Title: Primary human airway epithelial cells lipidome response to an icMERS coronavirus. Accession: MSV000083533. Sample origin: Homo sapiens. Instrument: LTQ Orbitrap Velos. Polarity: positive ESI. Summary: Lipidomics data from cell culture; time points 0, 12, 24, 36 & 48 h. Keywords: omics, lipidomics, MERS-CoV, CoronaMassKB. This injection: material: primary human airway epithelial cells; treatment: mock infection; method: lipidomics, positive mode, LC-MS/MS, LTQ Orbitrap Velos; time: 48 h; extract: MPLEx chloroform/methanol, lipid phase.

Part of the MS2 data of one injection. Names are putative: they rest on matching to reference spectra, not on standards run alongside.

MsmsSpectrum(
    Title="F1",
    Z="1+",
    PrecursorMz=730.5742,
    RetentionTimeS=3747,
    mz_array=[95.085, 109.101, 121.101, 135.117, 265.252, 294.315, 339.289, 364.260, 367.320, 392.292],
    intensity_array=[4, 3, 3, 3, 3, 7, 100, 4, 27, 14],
    ion=["", "", "", "", "", "C20H40N+", "C21H39O3+", "C18H39NO4P+", "C23H43O3+", "C20H43NO4P+"]
)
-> Ion formula C41H81NO7P+; adduct and structure open. Class: Glycerophospholipids.

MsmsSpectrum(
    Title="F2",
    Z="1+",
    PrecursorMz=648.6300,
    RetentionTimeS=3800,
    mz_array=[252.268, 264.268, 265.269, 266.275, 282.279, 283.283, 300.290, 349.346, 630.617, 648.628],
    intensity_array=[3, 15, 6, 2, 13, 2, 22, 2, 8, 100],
    ion=["C17H34N+", "C18H34N+", "", "", "C18H36NO+", "", "C18H38NO2+", "C24H45O+", "C42H80NO2+ (loss of H2O)", "C42H82NO3+ precursor"]
)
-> Level 3: Cer 18:1;O2/24:1 | C42H81NO3 | [M+H]+.

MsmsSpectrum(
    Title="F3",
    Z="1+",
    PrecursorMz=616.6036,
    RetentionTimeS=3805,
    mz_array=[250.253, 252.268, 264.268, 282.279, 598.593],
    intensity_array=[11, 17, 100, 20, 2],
    ion=["C17H32N+", "C17H34N+", "C18H34N+", "C18H36NO+", ""]
)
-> Level 3: Cer 18:1;O2/23:1 | C41H79NO3 | [M+H-H2O]+.

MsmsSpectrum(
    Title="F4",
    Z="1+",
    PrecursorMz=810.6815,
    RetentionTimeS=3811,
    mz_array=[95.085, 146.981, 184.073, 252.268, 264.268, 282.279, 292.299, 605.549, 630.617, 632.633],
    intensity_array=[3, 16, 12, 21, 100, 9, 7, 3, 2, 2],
    ion=["", "", "", "C17H34N+", "C18H34N+", "C18H36NO+", "C20H38N+", "", "", ""]
)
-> HexCer 18:1;O2/24:1, C48H91NO8, [M+H]+; hexosylceramide by its class-specific fragments.

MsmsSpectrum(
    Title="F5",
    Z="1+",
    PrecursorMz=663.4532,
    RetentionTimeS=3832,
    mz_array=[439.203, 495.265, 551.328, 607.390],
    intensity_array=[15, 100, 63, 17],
    ion=["C26H32O4P+", "C30H40O4P+", "C34H48O4P+", "C38H56O4P+ (loss of C4H8)"]
)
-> Neutral formula C42H63O4P ([M+H]+); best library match Tris(2,4-di-tert-butylphenyl)phosphate, SMILES CC(C)(C)c1ccc(OP(=O)(Oc2ccc(C(C)(C)C)cc2C(C)(C)C)Oc2ccc(C(C)(C)C)cc2C(C)(C)C)c(C(C)(C)C)c1. Belongs to Organic acids and derivatives / Organic phosphoric acids and derivatives.

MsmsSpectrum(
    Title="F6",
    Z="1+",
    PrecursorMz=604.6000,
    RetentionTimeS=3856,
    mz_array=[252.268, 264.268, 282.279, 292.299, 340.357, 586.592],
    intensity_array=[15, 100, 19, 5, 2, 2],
    ion=["C17H34N+", "C18H34N+", "C18H36NO+", "C20H38N+", "", ""]
)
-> Fragments are those of a ceramide. Mass fits Cer 18:1;O2/22:0, C40H79NO3, as [M+H-H2O]+.

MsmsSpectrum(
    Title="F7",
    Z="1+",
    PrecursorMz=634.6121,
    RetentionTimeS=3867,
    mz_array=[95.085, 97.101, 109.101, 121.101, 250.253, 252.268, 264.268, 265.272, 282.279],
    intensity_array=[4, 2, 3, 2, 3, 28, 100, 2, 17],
    ion=["", "", "", "", "", "C17H34N+", "C18H34N+", "", "C18H36NO+"]
)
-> ceramide; Cer 18:1;O2/23:1; C41H79NO3; [M+H]+. Double-bond positions are not determined.

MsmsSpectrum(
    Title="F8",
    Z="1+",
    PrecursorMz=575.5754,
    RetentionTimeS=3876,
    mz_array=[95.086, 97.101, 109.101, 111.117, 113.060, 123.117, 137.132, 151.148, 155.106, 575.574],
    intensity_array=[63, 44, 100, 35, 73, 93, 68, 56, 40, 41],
    ion=["C7H11+", "C7H13+", "C8H13+", "C8H15+", "C6H9O2+", "C9H15+", "C10H17+", "C11H19+", "C9H15O2+", "C39H75O2+ precursor"]
)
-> Tentative composition C39H75O2+.

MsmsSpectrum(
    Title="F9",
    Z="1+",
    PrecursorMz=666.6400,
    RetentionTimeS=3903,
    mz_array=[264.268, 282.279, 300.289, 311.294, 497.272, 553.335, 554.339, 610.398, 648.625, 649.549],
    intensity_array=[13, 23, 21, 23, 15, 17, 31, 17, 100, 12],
    ion=["C18H34N+", "C18H36NO+", "C18H38NO2+", "C20H39O2+", "", "", "", "", "C42H82NO3+ (loss of H2O)", ""]
)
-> Likely formula C42H83NO4 ([M+H]+, ion C42H84NO4+). Class: Sphingolipids.

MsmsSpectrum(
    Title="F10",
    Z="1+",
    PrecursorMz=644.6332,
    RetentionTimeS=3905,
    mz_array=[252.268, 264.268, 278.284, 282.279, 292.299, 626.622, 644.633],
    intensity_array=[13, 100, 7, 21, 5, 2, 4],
    ion=["C17H34N+", "C18H34N+", "C19H36N+", "C18H36NO+", "C20H38N+", "", "C43H82NO2+ precursor"]
)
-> Lipid: Cer 18:1;O2/25:1 (C43H83NO3, [M+H-H2O]+).

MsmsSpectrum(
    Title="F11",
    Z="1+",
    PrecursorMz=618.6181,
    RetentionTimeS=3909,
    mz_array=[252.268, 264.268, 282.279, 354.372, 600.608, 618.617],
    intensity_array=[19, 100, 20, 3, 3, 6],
    ion=["C17H34N+", "C18H34N+", "C18H36NO+", "", "", "C41H80NO2+ precursor"]
)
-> Level 3: Cer 18:1;O2/23:0 | C41H81NO3 | [M+H-H2O]+. Double-bond positions are not determined.

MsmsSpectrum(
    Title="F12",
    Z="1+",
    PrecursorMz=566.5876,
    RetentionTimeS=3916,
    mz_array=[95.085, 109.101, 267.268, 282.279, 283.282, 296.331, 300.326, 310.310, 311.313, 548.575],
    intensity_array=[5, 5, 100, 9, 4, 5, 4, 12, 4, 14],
    ion=["C7H11+", "C8H13+", "C18H35O+", "C18H36NO+", "", "C20H42N+", "C19H42NO+", "C20H40NO+", "", "C37H74NO+ (loss of H2O)"]
)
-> Likely formula C37H75NO2 ([M+H]+, ion C37H76NO2+).

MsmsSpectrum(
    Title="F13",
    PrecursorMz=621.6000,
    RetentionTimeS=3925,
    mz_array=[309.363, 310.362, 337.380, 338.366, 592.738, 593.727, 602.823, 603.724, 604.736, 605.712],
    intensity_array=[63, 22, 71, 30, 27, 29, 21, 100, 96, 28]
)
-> Unassigned.

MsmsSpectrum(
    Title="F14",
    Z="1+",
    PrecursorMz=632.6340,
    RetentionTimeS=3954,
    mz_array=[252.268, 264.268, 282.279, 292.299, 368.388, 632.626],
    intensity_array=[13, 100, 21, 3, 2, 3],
    ion=["C17H34N+", "C18H34N+", "C18H36NO+", "", "", "C42H82NO2+ precursor"]
)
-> Head-group and chain ions give ceramide: Cer 18:1;O2/24:0, C42H83NO3, [M+H-H2O]+. Double-bond positions are not determined.

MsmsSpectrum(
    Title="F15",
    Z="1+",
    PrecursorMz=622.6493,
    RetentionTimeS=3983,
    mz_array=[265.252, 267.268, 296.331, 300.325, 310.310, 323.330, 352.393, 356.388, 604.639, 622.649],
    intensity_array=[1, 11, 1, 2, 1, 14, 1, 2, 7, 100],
    ion=["C18H33O+", "C18H35O+", "C20H42N+", "C19H42NO+", "C20H40NO+", "C22H43O+", "C24H50N+", "C23H50NO+", "C41H82NO+ (loss of H2O)", "C41H84NO2+ precursor"]
)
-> Tentative composition C41H84NO2+.

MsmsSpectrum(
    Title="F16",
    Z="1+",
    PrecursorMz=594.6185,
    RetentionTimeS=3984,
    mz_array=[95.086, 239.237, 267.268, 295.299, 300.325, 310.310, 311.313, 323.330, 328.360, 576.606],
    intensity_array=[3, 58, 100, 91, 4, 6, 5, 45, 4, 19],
    ion=["", "C16H31O+", "C18H35O+", "C20H39O+", "C19H42NO+", "C20H40NO+", "", "C22H43O+", "", "C39H78NO+ (loss of H2O)"]
)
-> C39H80NO2+ fits the precursor and fragments; [M+H]+ of C39H79NO2. Structure not assigned.

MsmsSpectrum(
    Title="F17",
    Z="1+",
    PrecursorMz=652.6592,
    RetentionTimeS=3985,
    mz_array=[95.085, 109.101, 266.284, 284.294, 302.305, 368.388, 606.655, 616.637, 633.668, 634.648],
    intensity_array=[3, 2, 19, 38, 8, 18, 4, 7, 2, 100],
    ion=["C7H11+", "C8H13+", "C18H36N+", "C18H38NO+", "C18H40NO2+", "C24H50NO+", "", "C42H82NO+ (loss of 2 H2O)", "", "C42H84NO2+ (loss of H2O)"]
)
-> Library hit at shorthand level: Cer 42:0;O2 | C42H85NO3 | [M+H]+.

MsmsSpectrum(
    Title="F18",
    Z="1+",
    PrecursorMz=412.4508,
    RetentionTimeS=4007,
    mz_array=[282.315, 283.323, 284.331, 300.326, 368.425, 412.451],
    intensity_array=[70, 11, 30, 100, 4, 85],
    ion=["C19H40N+", "", "C19H42N+", "C19H42NO+", "C25H54N+ (loss of C2H4O)", "C27H58NO+ precursor"]
)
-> Likely formula C27H58NO ([M]+, ion C27H58NO+). Class: Organonitrogen compounds.

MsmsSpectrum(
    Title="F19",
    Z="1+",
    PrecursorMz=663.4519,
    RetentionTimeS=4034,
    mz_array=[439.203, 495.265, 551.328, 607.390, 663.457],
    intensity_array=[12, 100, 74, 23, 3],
    ion=["C26H32O4P+", "C30H40O4P+", "C34H48O4P+", "C38H56O4P+ (loss of C4H8)", "C42H64O4P+ precursor"]
)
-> Tris(2,4-di-tert-butylphenyl)phosphate, C42H63O4P, [M+H]+, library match (level 2). SMILES CC(C)(C)c1ccc(OP(=O)(Oc2ccc(C(C)(C)C)cc2C(C)(C)C)Oc2ccc(C(C)(C)C)cc2C(C)(C)C)c(C(C)(C)C)c1

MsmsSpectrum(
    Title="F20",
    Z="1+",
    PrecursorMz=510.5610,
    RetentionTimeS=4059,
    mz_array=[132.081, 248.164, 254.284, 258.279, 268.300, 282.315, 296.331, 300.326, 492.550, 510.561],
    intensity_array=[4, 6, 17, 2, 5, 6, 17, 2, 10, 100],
    ion=["", "", "C17H36N+", "C16H36NO+", "C18H38N+", "C19H40N+", "C20H42N+", "C19H42NO+", "C34H70N+ (loss of H2O)", "C34H72NO+ precursor"]
)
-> Likely formula C34H71NO ([M+H]+, ion C34H72NO+).

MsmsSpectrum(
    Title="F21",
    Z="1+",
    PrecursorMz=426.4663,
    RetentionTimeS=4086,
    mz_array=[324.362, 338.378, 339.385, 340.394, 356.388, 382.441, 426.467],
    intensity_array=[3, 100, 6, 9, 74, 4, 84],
    ion=["", "C23H48N+ (loss of C5H12O)", "", "C23H50N+ (loss of C5H10O)", "C23H50NO+ (loss of C5H10)", "", "C28H60NO+ precursor"]
)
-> Ion formula C28H60NO+; adduct and structure open. Class: Organonitrogen compounds.

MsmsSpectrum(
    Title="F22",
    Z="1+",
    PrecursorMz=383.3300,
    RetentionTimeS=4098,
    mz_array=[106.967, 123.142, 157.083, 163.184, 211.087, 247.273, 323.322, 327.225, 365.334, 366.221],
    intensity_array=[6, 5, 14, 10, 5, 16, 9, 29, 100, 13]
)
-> No confident match or formula.

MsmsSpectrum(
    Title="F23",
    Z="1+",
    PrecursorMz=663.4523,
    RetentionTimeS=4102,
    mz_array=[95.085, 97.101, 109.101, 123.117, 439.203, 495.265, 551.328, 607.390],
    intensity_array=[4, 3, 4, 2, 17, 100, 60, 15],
    ion=["", "", "", "", "C26H32O4P+", "C30H40O4P+", "C34H48O4P+", "C38H56O4P+ (loss of C4H8)"]
)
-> Level 2: Tris(2,4-di-tert-butylphenyl)phosphate | C42H63O4P | [M+H]+ | CC(C)(C)c1ccc(OP(=O)(Oc2ccc(C(C)(C)C)cc2C(C)(C)C)Oc2ccc(C(C)(C)C)cc2C(C)(C)C)c(C(C)(C)C)c1. Class: Organic acids and derivatives > Organic phosphoric acids and derivatives.

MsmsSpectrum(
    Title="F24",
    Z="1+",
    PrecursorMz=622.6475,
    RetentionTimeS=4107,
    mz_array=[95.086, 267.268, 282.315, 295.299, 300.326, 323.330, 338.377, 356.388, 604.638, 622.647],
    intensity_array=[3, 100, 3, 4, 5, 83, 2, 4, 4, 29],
    ion=["", "C18H35O+", "", "C20H39O+", "C19H42NO+", "C22H43O+", "", "C23H50NO+", "C41H82NO+ (loss of H2O)", "C41H84NO2+ precursor"]
)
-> Tentative composition C41H84NO2+.

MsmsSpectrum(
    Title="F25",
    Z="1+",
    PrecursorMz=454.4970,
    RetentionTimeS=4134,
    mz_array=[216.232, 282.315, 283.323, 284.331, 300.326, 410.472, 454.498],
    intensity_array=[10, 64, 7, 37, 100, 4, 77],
    ion=["C13H30NO+", "C19H40N+", "", "C19H42N+", "C19H42NO+", "", "C30H64NO+ precursor"]
)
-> Likely formula C30H64NO ([M]+, ion C30H64NO+).

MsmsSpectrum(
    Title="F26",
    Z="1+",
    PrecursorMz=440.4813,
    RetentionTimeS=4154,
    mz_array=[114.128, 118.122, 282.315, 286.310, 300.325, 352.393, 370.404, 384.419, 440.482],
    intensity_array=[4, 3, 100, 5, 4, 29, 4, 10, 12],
    ion=["C7H16N+", "", "C19H40N+", "C18H40NO+", "", "C24H50N+ (loss of C5H12O)", "", "C25H54NO+ (loss of C4H8)", "C29H62NO+ precursor"]
)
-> Ion formula C29H62NO+; adduct and structure open.

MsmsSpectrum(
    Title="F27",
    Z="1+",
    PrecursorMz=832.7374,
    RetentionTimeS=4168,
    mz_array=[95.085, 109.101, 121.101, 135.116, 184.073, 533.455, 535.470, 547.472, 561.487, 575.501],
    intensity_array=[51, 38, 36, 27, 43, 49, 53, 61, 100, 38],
    ion=["C7H11+", "C8H13+", "C9H13+", "C10H15+", "", "C34H61O4+", "C34H63O4+", "C35H63O4+", "C36H65O4+", "C37H67O4+"]
)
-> triacylglycerol; TG 49:3; C52H94O6; [M+NH4]+.

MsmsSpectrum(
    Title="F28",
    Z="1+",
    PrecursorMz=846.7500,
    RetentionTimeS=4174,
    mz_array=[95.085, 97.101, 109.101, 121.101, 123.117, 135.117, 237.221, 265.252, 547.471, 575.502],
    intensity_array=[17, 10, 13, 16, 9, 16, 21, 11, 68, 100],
    ion=["C7H11+", "C7H13+", "C8H13+", "C9H13+", "C9H15+", "C10H15+", "C16H29O+", "C18H33O+", "C35H63O4+", "C37H67O4+"]
)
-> Level 3: TG 50:3 | C53H96O6 | [M+NH4]+.

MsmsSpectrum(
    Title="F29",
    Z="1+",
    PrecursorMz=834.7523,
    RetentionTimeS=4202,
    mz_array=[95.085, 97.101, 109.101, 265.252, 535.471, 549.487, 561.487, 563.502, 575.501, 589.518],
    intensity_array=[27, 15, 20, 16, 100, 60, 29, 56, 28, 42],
    ion=["C7H11+", "C7H13+", "C8H13+", "C18H33O+", "C34H63O4+", "C35H65O4+", "C36H65O4+", "C36H67O4+", "C37H67O4+", "C38H69O4+"]
)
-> Lipid: TG 49:2 (C52H96O6, [M+NH4]+).

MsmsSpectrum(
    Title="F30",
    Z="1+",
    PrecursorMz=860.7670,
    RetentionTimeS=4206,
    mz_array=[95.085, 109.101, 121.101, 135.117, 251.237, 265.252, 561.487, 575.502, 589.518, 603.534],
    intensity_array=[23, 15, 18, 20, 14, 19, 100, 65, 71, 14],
    ion=["C7H11+", "C8H13+", "C9H13+", "C10H15+", "C17H31O+", "C18H33O+", "C36H65O4+", "C37H67O4+", "C38H69O4+", "C39H71O4+"]
)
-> [M+NH4]+ of TG 51:3, C54H98O6 (rule-based lipid annotation).

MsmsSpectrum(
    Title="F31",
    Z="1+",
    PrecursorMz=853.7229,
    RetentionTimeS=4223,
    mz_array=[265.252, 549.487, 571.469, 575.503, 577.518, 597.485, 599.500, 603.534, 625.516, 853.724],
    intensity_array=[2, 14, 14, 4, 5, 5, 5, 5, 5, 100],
    ion=["C18H33O+", "", "", "", "", "C37H66NaO4+", "", "", "C39H70NaO4+", "C53H98NaO6+ precursor"]
)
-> Tentative composition C53H98NaO6+.

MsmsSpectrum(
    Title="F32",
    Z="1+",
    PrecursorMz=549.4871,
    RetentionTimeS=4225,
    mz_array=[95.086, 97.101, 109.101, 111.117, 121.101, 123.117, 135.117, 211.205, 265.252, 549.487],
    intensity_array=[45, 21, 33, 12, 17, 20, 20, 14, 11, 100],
    ion=["C7H11+", "C7H13+", "C8H13+", "C8H15+", "C9H13+", "C9H15+", "C10H15+", "C14H27O+", "C18H33O+", "C35H65O4+ precursor"]
)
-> Ion formula C35H65O4+; adduct and structure open. Class: Glycerolipids.

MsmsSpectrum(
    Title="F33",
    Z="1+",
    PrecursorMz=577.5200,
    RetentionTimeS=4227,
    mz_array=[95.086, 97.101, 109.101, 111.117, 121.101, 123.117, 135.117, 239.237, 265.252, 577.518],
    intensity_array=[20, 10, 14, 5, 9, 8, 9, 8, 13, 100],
    ion=["C7H11+", "C7H13+", "C8H13+", "C8H15+", "C9H13+", "C9H15+", "C10H15+", "C16H31O+", "C18H33O+", "C37H69O4+ precursor"]
)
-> Ion formula C37H69O4+; adduct and structure open. Class: Glycerolipids.

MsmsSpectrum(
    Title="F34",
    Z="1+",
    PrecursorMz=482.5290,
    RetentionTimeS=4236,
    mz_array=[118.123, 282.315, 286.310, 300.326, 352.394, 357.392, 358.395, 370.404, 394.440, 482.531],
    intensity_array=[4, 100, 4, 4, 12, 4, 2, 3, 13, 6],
    ion=["", "C19H40N+", "", "", "C24H50N+", "", "", "", "C27H56N+ (loss of C5H12O)", "C32H68NO+ precursor"]
)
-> Ion formula C32H68NO+; adduct and structure open.

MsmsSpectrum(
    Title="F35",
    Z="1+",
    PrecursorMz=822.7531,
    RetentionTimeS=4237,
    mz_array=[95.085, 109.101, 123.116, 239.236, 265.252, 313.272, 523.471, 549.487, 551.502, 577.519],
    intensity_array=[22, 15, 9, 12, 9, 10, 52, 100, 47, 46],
    ion=["C7H11+", "C8H13+", "C9H15+", "C16H31O+", "C18H33O+", "C19H37O3+", "C33H63O4+", "C35H65O4+", "C35H67O4+", "C37H69O4+"]
)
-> [M+NH4]+ of TG 48:1, C51H96O6 (rule-based lipid annotation).

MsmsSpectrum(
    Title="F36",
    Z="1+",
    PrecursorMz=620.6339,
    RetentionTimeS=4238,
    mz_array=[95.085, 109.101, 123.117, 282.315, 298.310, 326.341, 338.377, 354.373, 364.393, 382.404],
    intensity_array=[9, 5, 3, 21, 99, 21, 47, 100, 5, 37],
    ion=["C7H11+", "C8H13+", "", "C19H40N+", "C19H40NO+", "C21H44NO+", "C23H48N+", "C23H48NO+", "C25H50N+", "C25H52NO+"]
)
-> Ion formula C41H82NO2+; adduct and structure open.

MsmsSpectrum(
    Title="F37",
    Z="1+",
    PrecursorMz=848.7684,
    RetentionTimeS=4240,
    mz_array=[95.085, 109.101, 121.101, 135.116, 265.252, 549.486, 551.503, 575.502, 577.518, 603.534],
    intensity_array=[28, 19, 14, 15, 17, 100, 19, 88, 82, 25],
    ion=["C7H11+", "C8H13+", "C9H13+", "C10H15+", "C18H33O+", "C35H65O4+", "C35H67O4+", "C37H67O4+", "C37H69O4+", "C39H71O4+"]
)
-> Lipid: TG 50:2 (C53H98O6, [M+NH4]+).

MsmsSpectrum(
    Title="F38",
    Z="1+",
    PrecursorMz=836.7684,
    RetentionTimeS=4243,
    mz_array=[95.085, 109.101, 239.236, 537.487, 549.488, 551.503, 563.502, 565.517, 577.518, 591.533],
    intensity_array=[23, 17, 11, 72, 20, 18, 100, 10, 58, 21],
    ion=["C7H11+", "C8H13+", "C16H31O+", "C34H65O4+", "C35H65O4+", "C35H67O4+", "C36H67O4+", "C36H69O4+", "C37H69O4+", "C38H71O4+"]
)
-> triacylglycerol; TG 49:1; C52H98O6; [M+NH4]+.
